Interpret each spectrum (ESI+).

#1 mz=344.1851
342.2062 7
316.1902 5 C19H26NO3+
173.1325 11
161.1325 19
156.0655 53 C7H10NO3+
139.0587 6
138.0550 100 C7H8NO2+
112.0393 55 C5H6NO2+
105.0699 17 C8H9+
70.0653 52 C4H8N+
ID: The ion is C20H26NO4+. (p = 1.00). Retention time: 4.8 min.

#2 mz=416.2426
229.1949 34 C17H25+
227.1794 15 C17H23+
210.1121 13 C11H16NO3+
201.1638 21 C15H21+
188.0553 100 C7H10NO5+
173.1326 33
170.0446 16 C7H8NO4+
159.1170 12
152.0342 61 C7H6NO3+
84.0444 17 C4H6NO+
ID: C24H34NO5+; most likely C24H33NO5 as [M+H]+. No structure assigned. (p = 0.96). Retention time: 4.9 min.

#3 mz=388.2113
342.2065 77 C21H28NO3+
324.1958 46 C21H26NO2+
316.1906 59 C19H26NO3+
298.1802 67 C19H24NO2+
199.1481 79 C15H19+
180.0654 59 C9H10NO3+
173.1326 100
156.0654 48 C7H10NO3+
138.0550 55 C7H8NO2+
105.0699 69 C8H9+
ID: The ion is C22H30NO5+. (p = 1.00). Retention time: 4.9 min.

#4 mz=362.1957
344.1846 34 C20H26NO4+
316.1905 27 C19H26NO3+
300.1595 33 C18H22NO3+
243.1377 28 C16H19O2+
200.0553 100 C8H10NO5+
182.0446 26 C8H8NO4+
175.1479 31 C13H19+
156.0653 23 C7H10NO3+
152.0342 100 C7H6NO3+
138.0550 28 C7H8NO2+
ID: C20H28NO5+; most likely C20H27NO5 as [M+H]+. No structure assigned. (p = 0.97). Retention time: 4.9 min.

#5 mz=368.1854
228.1870 48
213.1635 27 C16H21+
206.0450 24 C10H8NO4+
199.1478 26 C15H19+
173.1324 100
161.1324 31
159.1168 23
107.0855 21 C8H11+
105.0700 42 C8H9+
81.0699 30 C6H9+
ID: The ion is C22H26NO4+. (p = 0.98). Retention time: 4.9 min.

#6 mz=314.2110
297.1842 82 C20H25O2+
271.2052 92 C19H27O+
269.1897 94 C19H25O+
253.1946 61 C19H25+
251.1790 74 C19H23+
213.1636 87 C16H21+
211.1477 47 C16H19+
197.1324 58 C15H17+
161.1324 67
135.0440 100 C8H7O2+
ID: The ion is C20H28NO2+. (p = 0.97). Retention time: 5.0 min.

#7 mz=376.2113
374.1959 48
330.2057 38 C20H28NO3+
214.0707 47 C9H12NO5+
196.0605 70 C9H10NO4+
173.1324 37
170.0811 88 C8H12NO3+
163.1483 53 C12H19+
161.1325 61
152.0706 68 C8H10NO2+
140.0342 100 C6H6NO3+
ID: C21H30NO5+; most likely C21H29NO5 as [M+H]+. No structure assigned. (p = 0.98). Retention time: 5.0 min.
Ranked candidates for C21H29NO5 [M+H]+: N-Demethylophiosetin, CC=CC1C=CC2CC(CO)CCC2C1(C)C(O)=C1C(=O)NC(CO)C1=O 0.19 | CC1CCC2C(C=CC3C2C(=O)C24C(=O)N(C)C(CO)C2(O)OC(C)C34)C1 0.08 | other 0.73

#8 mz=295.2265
277.2161 65 C18H29O2+
161.1325 40
151.1117 81 C10H15O+
125.0961 56 C8H13O+
109.1013 41 C8H13+
107.0855 45 C8H11+
99.0805 100 C6H11O+
81.0699 47 C6H9+
71.0856 83 C5H11+
67.0544 46 C5H7+
ID: The ion is C18H31O3+. (p = 1.00). Retention time: 5.0 min.

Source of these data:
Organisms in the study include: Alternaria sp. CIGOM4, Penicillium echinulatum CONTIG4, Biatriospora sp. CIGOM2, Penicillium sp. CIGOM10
Acquired on: Q Exactive Plus
Sample metadata: material: fungal solid rice culture extract; extract: methanol-chloroform 1:1, defatted with hexane
Study: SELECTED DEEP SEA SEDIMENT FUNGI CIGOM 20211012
